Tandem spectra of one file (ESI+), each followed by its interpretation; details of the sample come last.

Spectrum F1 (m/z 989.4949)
129.0557:158 "C6H9O3+"
141.0203:231
147.0656:196 "C6H11O4+"
159.0273:71
163.0573:94
177.0407:101 "C6H9O6+"
189.1641:92 "C14H21+"
201.1616:86
395.3325:71 "C28H43O+"
407.3291:98
411.2917:146 "C27H39O3+"
423.3227:177
424.3286:73
425.3417:74 "C29H45O2+"
429.3043:77 "C27H41O4+"
439.3213:250 "C29H43O3+"
441.3377:240 "C29H45O3+"
442.3461:120 "C29H46O3+•"
451.3237:272 "C30H43O3+"
452.3174:125 "C26H44O6+•"
457.3295:86
469.3318:1000 "C30H45O4+"
470.3362:459
471.3400:87
473.3690:88
487.3428:574 "C30H47O5+"
488.3441:241
645.3624:92
Annotation: Ion C48H77O21+, likely [M+H]+ of C48H76O21; structure open. Retention time: 286 s.

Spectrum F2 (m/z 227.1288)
79.0565:182
91.0563:229
93.0712:259 "C7H9+"
97.0665:81
105.0713:315 "C8H9+"
107.0507:215 "C7H7O+"
107.0863:510 "C8H11+"
111.0438:65 "C6H7O2+"
117.0706:151 "C9H9+"
119.0857:148 "C9H11+"
121.0672:167
121.1027:362 "C9H13+"
125.0612:79 "C7H9O2+"
129.0724:137
130.0780:131 "C10H10+•"
131.0868:964 "C10H11+ loss of C2H8O4"
132.0934:93
137.0979:190
145.1026:458 "C11H13+ loss of CH6O4"
147.0842:124
149.0963:1000 "C10H13O+ loss of C2H6O3"
150.1004:106
163.1138:143
165.0912:89 "C10H13O2+ loss of C2H6O2"
167.0701:62 "C9H11O3+ loss of C3H8O"
167.1077:84 "C10H15O2+ (*C1CCC(=O)C1CC=CCCO)"
191.1081:97 "C12H15O2+ loss of 2 H2O"
209.1182:68 "C12H17O3+ loss of H2O"
Annotation: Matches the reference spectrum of 12-hydroxyjasmonic acid. Formula C12H18O4, ion [M+H]+, structure O=C(O)CC1CCC(=O)C1CC=CCCO. Retention time: 191 s.

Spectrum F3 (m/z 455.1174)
127.0411:45
149.0208:117 "C6H6NaO3+"
182.9987:34
185.0428:35 "C6H10NaO5+"
201.0043:21
219.0160:16
267.0867:32
311.0739:61 "C12H16NaO8+"
312.0781:16
329.0848:311 "C12H18NaO9+"
330.0884:27
351.0500:15
353.0851:48 "C14H18NaO9+"
393.1166:92 "C17H22NaO9+ loss of CH2O3"
395.0938:86
455.1170:1000 "precursor"
Annotation: Neutral formula C18H24O12 ([M+Na]+); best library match Licoagroside B, SMILES OC(=O)CC(C)(O)CC(=O)OCC1OC(Oc2c(C)occc2=O)C(O)C(O)C1O. No standard was run, so an isomer is possible. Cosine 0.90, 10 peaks. Retention time: 185 s.

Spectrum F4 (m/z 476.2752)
120.9683:67 "C2H2O4P+"
195.0027:198
313.2753:526 "C19H37O3+"
314.2796:90
353.2701:53
415.2153:127
416.2249:43
433.2336:1000 "C19H39NaO7P+ loss of C2H5N"
434.2345:315
449.1942:50
476.2783:75 "precursor"
Annotation: [M+Na]+ of LPE 16:0, C21H44NO7P; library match, given at the level the spectrum supports. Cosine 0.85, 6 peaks. Retention time: 419 s.

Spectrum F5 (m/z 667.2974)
166.0871:69 "C9H12NO2+"
204.0656:57 "C11H10NO3+"
311.1411:151 "C18H19N2O3+"
313.1214:111 "C17H17N2O4+"
337.1190:1000 "C19H17N2O4+"
338.1248:654 "C16H20NO7+"
339.1300:239
340.1397:88 "C16H22NO7+"
369.1446:379 "C20H21N2O5+"
370.1495:173
371.1566:175 "C15H23N4O7+"
372.1585:58
452.2183:286
453.2207:119
459.1781:57 "C23H27N2O8+"
476.1848:70 "C26H26N3O6+"
478.1977:694 "C26H28N3O6+"
479.2004:191
494.1952:59 "C26H28N3O7+"
510.2237:691
511.2281:226
512.2319:71
541.1920:100
599.2451:57
622.0296:186
635.2704:155
636.2753:90
667.2954:80
Annotation: Ion C34H43N4O10+, likely [M+H]+ of C34H42N4O10; structure open. Class: Tetrapyrroles and derivatives. Retention time: 243 s.
Structure candidates for C34H42N4O10 [M+H]+, most likely first: COC(=O)C1C(=O)c2c([nH]c(CC3NC(=O)C(C)=C3CCO)c2C)C1c1[nH]c(CC2NC(=O)C(C(O)CO)=C2C)c(C)c1CCC(=O)O (in silico): 0.16; not listed: 0.84

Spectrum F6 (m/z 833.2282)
255.0660:1000 "C15H11O4+"
256.0695:173
257.0717:20
417.1192:212 "C21H21O9+"
418.1224:51
Annotation: Composition C42H41O18+; not identified further. Retention time: 210 s.
Structure candidates for C21H20O9 [2M+H]+, most likely first: Daidzin, O=c1c(-c2ccc(O)cc2)coc2cc(OC3OC(CO)C(O)C(O)C3O)ccc12: 0.30; O=c1cc(-c2ccccc2)oc2cc(OC3OC(CO)C(O)C(O)C3O)cc(O)c12: 0.11; Toringin, O=c1cc(-c2ccccc2)oc2cc(O)cc(OC3OC(CO)C(O)C(O)C3O)c12: 0.03; O=c1cc(-c2ccc(OC3OC(CO)C(O)C(O)C3O)c(O)c2)oc2ccccc12: 0.03; not listed: 0.53

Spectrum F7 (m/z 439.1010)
255.0652:475
256.0666:80
274.0394:380
275.0392:35
277.0477:1000 "C15H10NaO4+"
278.0507:156
279.0497:40
283.0456:259 "C12H11O8+"
293.0131:42
311.0242:124
312.0305:47
329.0333:163
330.0446:41
437.2363:83
439.1021:205 "precursor"
Annotation: Ion C21H20NaO9+, likely [M+Na]+ of C21H20O9; structure open. Retention time: 210 s.
Structure candidates for C21H20O9 [M+Na]+, most likely first: Daidzin, O=c1c(-c2ccc(O)cc2)coc2cc(OC3OC(CO)C(O)C(O)C3O)ccc12: 0.30; not listed: 0.70

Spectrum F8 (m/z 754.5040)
159.1162:50
259.2033:64
261.2188:49
263.2390:85 "C18H31O+"
306.2769:42
315.2308:50
316.2411:41
337.2753:52 "C21H37O3+"
583.3987:44 "C29H60O9P+"
593.4483:40
595.4720:1000
596.4757:463
597.4802:169
611.4727:89 "C39H63O5+"
736.4749:37
752.5275:66
Annotation: Composition C41H73NO9P+; not identified further. Class: Glycerophospholipids. Retention time: 531 s.

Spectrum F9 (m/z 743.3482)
97.0300:432 "C2H6FO3+"
135.0794:92
137.0956:184
147.0801:104
149.0951:153
159.0653:85 "C7H11O4+"
161.0975:437
165.0917:1000 "C10H13O2+"
166.0942:127
179.1062:117
189.0920:188
189.1280:98 "C13H17O+"
205.1234:200
207.1022:686
207.1391:615
208.1061:157
225.1133:195
233.1171:205
257.1170:269
261.1098:110
275.1305:319
279.1251:95
285.1123:161
293.1391:176
303.1219:253
321.1323:240
357.1546:324
358.1573:84
Annotation: C39H45F2N8O5+ fits the precursor and fragments; [M+H]+ of C39H44F2N8O5. Structure not assigned. Retention time: 275 s.

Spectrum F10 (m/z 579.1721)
85.0310:14
127.0390:14
145.0514:13
255.0658:1000 "C15H11O4+"
256.0681:158
257.0741:17
279.0648:10
297.0772:59 "C17H13O5+"
298.0762:14
417.1182:176 "C21H21O9+"
418.1218:34
Annotation: Ion C27H31O14+, likely [M+H]+ of C27H30O14; structure open. Retention time: 178 s.

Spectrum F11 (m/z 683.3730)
183.1507:448 "C10H19N2O+"
211.1446:360 "C11H19N2O2+"
214.1203:307 "C9H16N3O3+"
230.1139:236 "C9H16N3O4+"
242.1145:903 "C10H16N3O4+"
243.1169:137
268.1658:215
310.2137:139 "C16H28N3O3+"
327.2049:832
328.2072:151
355.1990:979
356.2035:228
367.2331:121
381.2535:175
407.1949:121
424.2588:157 "C20H34N5O5+"
426.2720:404
436.2509:124
454.2664:1000
455.2661:200
469.2405:131
523.2825:138
539.3159:181 "C20H43N8O9+"
540.3259:114 "C22H46N5O10+"
551.2831:197
568.3093:395 "C25H42N7O8+"
622.0245:141
683.3712:279 "precursor"
Annotation: Ion C30H51N8O10+, likely [M+H]+ of C30H50N8O10; structure open. Retention time: 207 s.

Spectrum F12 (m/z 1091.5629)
141.0189:175 "C6H5O4+"
145.0510:92 "C6H9O4+"
163.0609:180 "C6H11O5+"
177.0351:67
189.1671:63
201.1635:54
202.1670:52
203.1818:138
321.0833:124 "C12H17O10+"
365.3192:59
405.3539:162 "C30H45+"
421.3577:59
423.3629:1000 "C30H47O+"
424.3646:346
439.3600:63 "C30H47O2+"
441.3727:166 "C30H49O2+"
442.3777:107
555.4048:179
556.4134:55
573.4218:182
574.4139:96
581.3954:65
599.3957:142
600.4077:58
997.4747:69
Annotation: Ion C53H87O23+, likely [M+H]+ of C53H86O23; structure open. Retention time: 297 s.
Structure candidates for C53H86O23 [M+H]+, most likely first: CC1(C)CC(OC2OCC(O)C(O)C2O)C2(C)CCC3(C)C(=CCC4C5(C)CCC(OC6OC(C(=O)O)C(O)C(O)C6OC6OC(CO)C(O)C(O)C6OC6OC(CO)C(O)C(O)C6O)C(C)(CO)C5CCC43C)C2C1 (in silico): 0.09; CC1(C)CC2C3=CCC4C5(C)CCC(OC6OC(C(=O)O)C(O)C(O)C6OC6OC(CO)C(O)C(O)C6OC6OC(CO)C(O)C(O)C6O)C(C)(CO)C5CCC4(C)C3(C)CCC2(C)CC1OC1OCC(O)C(O)C1O: 0.08; not listed: 0.83

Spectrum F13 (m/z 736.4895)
79.0568:13
81.0718:19
93.0728:21
95.0874:28
107.0858:40
109.1011:19
119.0870:14
121.1029:43
131.0851:17
133.1033:13
135.1175:44 "C10H15+"
145.1035:17
149.1327:36
159.1181:12
161.1316:15
162.9061:13
173.1367:10
261.2233:53 "C18H29O+"
304.2656:79 "C20H34NO+"
305.2692:12
335.2594:60 "C21H35O3+"
336.2626:24
595.4719:1000
596.4764:437
597.4801:88
599.4298:129
600.4298:41
Annotation: [M+H]+ of PE 36:6, C41H70NO8P (rule-based lipid annotation). Only the total of carbons and double bonds is known. Retention time: 580 s.

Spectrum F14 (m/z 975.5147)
141.0185:193 "C6H5O4+"
145.0500:171 "C6H9O4+"
159.0287:145 "C6H7O5+"
163.0610:347 "C6H11O5+"
177.0406:83 "C6H9O6+"
177.1651:76 "C13H21+"
201.1640:61 "C15H21+"
203.1810:53 "C15H23+"
205.1580:50
215.1812:70 "C16H23+"
219.1755:98 "C15H23O+"
233.1910:55 "C16H25O+"
263.2013:53 "C17H27O2+"
321.0836:56 "C12H17O10+"
331.2664:49 "C22H35O2+"
339.0937:65 "C12H19O11+"
381.3158:80 "C27H41O+"
399.3271:67 "C27H43O2+"
421.3461:385
422.3494:138
439.3580:915 "C30H47O2+"
440.3635:229
457.3684:1000 "C30H49O3+"
458.3711:311
459.3727:51
597.3801:68 "C36H53O7+"
615.3926:167 "C36H55O8+"
633.3997:63 "C36H57O9+"
Annotation: Ion C48H79O20+, likely [M+H]+ of C48H78O20; structure open. Retention time: 255 s.

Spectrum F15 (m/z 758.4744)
95.0872:38
109.1035:30
120.9666:374
121.1021:48 "C9H13+"
135.1174:52 "C10H15+"
145.9979:67 "C2H6NNaO3P+"
164.0089:1000 "C2H8NNaO4P+"
175.1466:28
184.0729:237
261.2204:57 "C16H30NaO+"
271.0598:38
337.2744:29
437.2059:135
438.2115:39
455.2176:51 "C21H37NaO7P+"
595.4706:609
596.4766:198
597.4832:122
615.4993:166
616.5015:55
617.4539:847
618.4584:358
619.4673:74
635.4619:50 "C39H65NaO3P+"
715.4319:448 "C39H65NaO8P+ loss of C2H5N"
716.4329:235 "C38H64NNaO8P+ loss of C3H6"
717.4389:44
758.4739:892 "precursor"
Annotation: Composition C41H70NNaO8P+; not identified further. Class: Glycerophospholipids. Retention time: 582 s.

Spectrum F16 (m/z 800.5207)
86.0977:40
125.0010:12
146.9826:223 "C2H5NaO4P+"
164.9928:15
184.0741:1000
185.0759:52
463.2218:22
595.4734:80
596.4728:34
597.4792:15
617.4543:214
618.4573:92
619.4644:18
741.4443:150
742.4493:62
743.4587:16
782.5762:11
798.5649:100
800.5191:218 "precursor"
Annotation: Composition C44H76NNaO8P+; not identified further. Retention time: 605 s.

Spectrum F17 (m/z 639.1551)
119.0496:27
147.0450:58 "C9H7O2+"
175.0399:302 "C10H7O3+"
176.0437:27
181.0506:121 "C9H9O4+"
182.0505:13
207.0662:1000 "C11H11O4+"
208.0692:128
209.0717:20
Annotation: Composition C28H31O17+; not identified further. Class: Organooxygen compounds. Retention time: 236 s.

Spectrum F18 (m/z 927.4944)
129.0552:88 "C6H9O3+"
141.0191:169 "C6H5O4+"
147.0657:99 "C6H11O4+"
159.0296:71 "C6H7O5+"
189.1632:56
193.1602:51 "C13H21O+"
203.1793:57
205.1593:48 "C14H21O+"
207.1748:55 "C14H23O+"
219.1740:50
225.0765:51 "C11H13O5+"
231.1745:74 "C16H23O+"
261.1855:144 "C17H25O2+"
289.2167:58 "C19H29O2+"
329.2477:42 "C22H33O2+"
379.3024:47 "C27H39O+"
397.3116:53 "C27H41O2+"
419.3304:216
420.3333:84
437.3418:1000 "C30H45O2+"
438.3466:303
439.3486:60
455.3530:853 "C30H47O3+"
456.3552:279
457.3610:51
595.3640:60 "C36H51O7+"
613.3728:141
614.3759:64
Annotation: Ion C47H75O18+, likely [M+H]+ of C47H74O18; structure open. Class: Prenol lipids. Retention time: 315 s.

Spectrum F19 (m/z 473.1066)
185.0453:83 "C8H9O5+"
215.0704:37
219.0192:56
265.0515:56 "C16H9O4+"
271.0610:43 "C15H11O5+"
309.0053:45
311.0540:1000 "C15H12NaO6+"
312.0553:122
313.0588:62
327.0200:90
345.0299:148
346.0416:38
363.0436:73
473.1052:589 "precursor"
Annotation: Ion C21H22NaO11+, likely [M+Na]+ of C21H22O11; structure open. Retention time: 189 s.

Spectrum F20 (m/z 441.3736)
95.0872:657
107.0865:518 "C8H11+"
109.1025:546 "C8H13+"
111.0813:265 "C7H11O+"
119.0862:387 "C9H11+"
121.1021:661 "C9H13+"
123.1178:347 "C9H15+"
133.1017:564 "C10H13+"
135.1176:867 "C10H15+"
145.1022:317 "C11H13+"
147.1173:582 "C11H15+"
149.1332:683 "C11H17+"
159.1178:401 "C12H15+"
161.1335:766 "C12H17+"
163.1488:1000 "C12H19+"
173.1329:323 "C13H17+"
175.1484:699 "C13H19+"
177.1643:394 "C13H21+"
187.1491:306 "C14H19+"
189.1650:539 "C14H21+"
201.1646:475 "C15H21+"
203.1806:942 "C15H23+"
215.1799:660 "C16H23+"
217.1960:295 "C16H25+"
221.1906:299 "C15H25O+"
229.1956:723 "C17H25+"
247.2064:315 "C17H27O+"
423.3636:616 "C30H47O+ loss of H2O"
Annotation: C30H48O2, seen as [M+H]+. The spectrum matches Soyaspongenol C, C12CC=C3C4CC(C)(C)C=CC4(C)CCC3(C)C1(C)CCC1C(C)(CO)C(O)CCC12C (MSI level 2). Retention time: 467 s.

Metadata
Source given for the study: food metagenome
Instrument: maXis
Method: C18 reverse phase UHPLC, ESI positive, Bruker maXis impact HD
Extract: ethanol-water (9:1)
Food category: beverage_nonalcoholic
Setting: liquid
Material: beverage
Title: GFOP - Food - Beverage - Data set 1
